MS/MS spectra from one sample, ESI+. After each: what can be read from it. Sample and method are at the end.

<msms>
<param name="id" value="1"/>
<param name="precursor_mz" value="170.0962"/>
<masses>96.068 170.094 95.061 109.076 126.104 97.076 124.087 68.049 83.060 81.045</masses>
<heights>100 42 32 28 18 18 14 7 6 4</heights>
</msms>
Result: Not annotated. It comes off at 13.3 min. CE 20.

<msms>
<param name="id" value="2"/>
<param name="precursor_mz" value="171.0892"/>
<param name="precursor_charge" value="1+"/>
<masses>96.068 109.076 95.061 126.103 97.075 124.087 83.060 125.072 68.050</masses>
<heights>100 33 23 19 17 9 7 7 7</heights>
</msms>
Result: The ion is C6H11N4O2+. (p = 0.98). It comes off at 13.1 min. CE 20.
Assigned peaks: 97.075 = C5H9N2+ (loss of CH2N2O2) | 95.061 = C5H7N2+ (loss of CH4N2O2) | 83.060 = C4H7N2+ (loss of C2H4N2O2) | 68.050 = C4H6N+

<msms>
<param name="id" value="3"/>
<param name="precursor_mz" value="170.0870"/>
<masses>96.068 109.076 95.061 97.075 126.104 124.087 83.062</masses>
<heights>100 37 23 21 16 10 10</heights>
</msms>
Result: Unassigned. It comes off at 13.6 min. CE 20.

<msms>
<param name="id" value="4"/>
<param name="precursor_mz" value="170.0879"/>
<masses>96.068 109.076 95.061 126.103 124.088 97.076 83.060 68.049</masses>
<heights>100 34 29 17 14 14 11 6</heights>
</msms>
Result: No confident match or formula. It comes off at 13.3 min. CE 20.

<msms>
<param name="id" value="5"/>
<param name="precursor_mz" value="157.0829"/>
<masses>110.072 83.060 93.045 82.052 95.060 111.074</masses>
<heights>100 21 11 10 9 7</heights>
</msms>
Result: No annotation. It comes off at 13.1 min. CE 20.

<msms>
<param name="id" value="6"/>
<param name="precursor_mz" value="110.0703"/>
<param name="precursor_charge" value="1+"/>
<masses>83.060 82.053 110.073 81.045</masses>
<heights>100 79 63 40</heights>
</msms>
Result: The ion is C5H8N3+. May be an in-source fragment. (p = 1.00). It comes off at 13.3 min. CE 20.
Assigned peaks: 110.073 = precursor | 83.060 = C4H7N2+ (loss of HCN) | 81.045 = C4H5N2+ (loss of CH3N)

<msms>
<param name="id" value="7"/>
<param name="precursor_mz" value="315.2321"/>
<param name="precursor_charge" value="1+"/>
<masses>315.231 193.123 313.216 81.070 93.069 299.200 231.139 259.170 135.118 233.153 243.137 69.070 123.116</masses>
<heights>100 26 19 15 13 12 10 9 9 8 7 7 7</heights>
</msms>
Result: C21H31O2+; most likely C21H30O2 as [M+H]+. No structure assigned. (p = 0.90). It comes off at 12.8 min. CE 20.
Possible structures for C21H30O2 [M+H]+ (probability): delta9-Tetrahydrocannabinol, CCCCCc1cc(O)c2c(c1)OC(C)(C)C1CCC(C)=CC21 30% | Cannabidiol, C=C(C)C1CCC(C)=CC1c1c(O)cc(CCCCC)cc1O 18% | Abnormal cannabidiol, C=C(C)C1CCC(C)=CC1c1c(O)cc(O)cc1CCCCC 5% | CCCCCc1cc(O)c2c(c1)OC1(C)CC=C(C(C)C)C2C1 5% | something else 42%
Assigned peaks: 315.231 = precursor | 299.200 = C20H27O2+ (loss of CH4) | 259.170 = C17H23O2+ (loss of C4H8) | 243.137 = C16H19O2+ (loss of C5H12) | 233.153 = C15H21O2+ (loss of C6H10) | 231.139 = C15H19O2+ (loss of C6H12) | 193.123 = C12H17O2+ | 135.118 = C10H15+ | 123.116 = C9H15+ | 93.069 = C7H9+ | 81.070 = C6H9+ | 69.070 = C5H9+

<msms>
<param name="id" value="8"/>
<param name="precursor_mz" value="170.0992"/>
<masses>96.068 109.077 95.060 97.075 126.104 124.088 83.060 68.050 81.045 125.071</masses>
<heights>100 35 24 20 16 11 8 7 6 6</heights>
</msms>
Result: Not annotated. It comes off at 13.4 min. CE 20.

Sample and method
Sample origin: Homo sapiens
Acquired on: Bruker Impact II QqTOF
Run details: clinical group: compensated NAFLD-related cirrhosis; method: HILIC; SeQuant ZIC-pHILIC Column; Bruker Impact II QqTOF; material: serum; chromatography: HILIC; SeQuant ZIC-pHILIC Column
Project: Cirrhosis-related metabolomics study
